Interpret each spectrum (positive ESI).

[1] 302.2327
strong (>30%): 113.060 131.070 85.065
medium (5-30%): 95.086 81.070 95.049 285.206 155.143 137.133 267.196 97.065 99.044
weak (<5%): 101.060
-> The ion is C16H32NO4+. tR 9.9 min.
Fragment ions: m/z 81.070 C6H9+ | m/z 85.065 C5H9O+ | m/z 95.049 C6H7O+ | m/z 95.086 C7H11+ | m/z 97.065 C6H9O+ | m/z 99.044 C5H7O2+ | m/z 101.060 C5H9O2+ | m/z 113.060 C6H9O2+ loss of C10H23NO2 | m/z 131.070 C6H11O3+ loss of C10H21NO | m/z 137.133 C10H17+ loss of C6H15NO4 | m/z 155.143 C10H19O+ loss of C6H13NO3 | m/z 267.196 C16H27O3+ loss of H2O + NH3 | m/z 285.206 C16H29O4+ loss of NH3

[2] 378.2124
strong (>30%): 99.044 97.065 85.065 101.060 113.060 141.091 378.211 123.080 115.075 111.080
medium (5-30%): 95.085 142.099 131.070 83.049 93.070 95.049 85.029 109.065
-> The ion is C17H32NO8+. tR 10.0 min.
Fragment ions: m/z 83.049 C5H7O+ | m/z 85.029 C4H5O2+ | m/z 85.065 C5H9O+ | m/z 93.070 C7H9+ | m/z 95.049 C6H7O+ | m/z 95.085 C7H11+ | m/z 97.065 C6H9O+ | m/z 99.044 C5H7O2+ | m/z 101.060 C5H9O2+ | m/z 109.065 C7H9O+ | m/z 111.080 C7H11O+ | m/z 113.060 C6H9O2+ | m/z 115.075 C6H11O2+ | m/z 131.070 C6H11O3+ | m/z 141.091 C8H13O2+ | m/z 378.211 C17H32NO8+ (precursor)
Ranked candidates for C17H28O8 [M+NH4]+: C(OCC(COCC1CO1)(COCC1CO1)COCC1CO1)C1CO1 10% | something else 90%

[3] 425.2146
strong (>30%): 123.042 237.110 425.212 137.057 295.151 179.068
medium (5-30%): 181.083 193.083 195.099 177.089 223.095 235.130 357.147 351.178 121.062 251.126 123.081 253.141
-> Likely formula C20H34O8 ([M+Na]+, ion C20H34NaO8+). tR 10.0 min.
Fragment ions: m/z 121.062 C6H10NaO+ | m/z 177.089 C9H14NaO2+ | m/z 181.083 C8H14NaO3+ | m/z 193.083 C9H14NaO3+ | m/z 195.099 C9H16NaO3+ | m/z 223.095 C10H16NaO4+ | m/z 235.130 C12H20NaO3+ loss of C8H14O5 | m/z 251.126 C12H20NaO4+ loss of C8H14O4 | m/z 253.141 C12H22NaO4+ loss of C8H12O4 | m/z 295.151 C14H24NaO5+ loss of C6H10O3 | m/z 351.178 C17H28NaO6+ loss of C3H6O2 | m/z 425.212 C20H34NaO8+ (precursor)

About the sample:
Source given for the study: Coral
Instrument: Q Exactive
Study: Coral Organelles
Tags: Coral, non-targted metabolomics
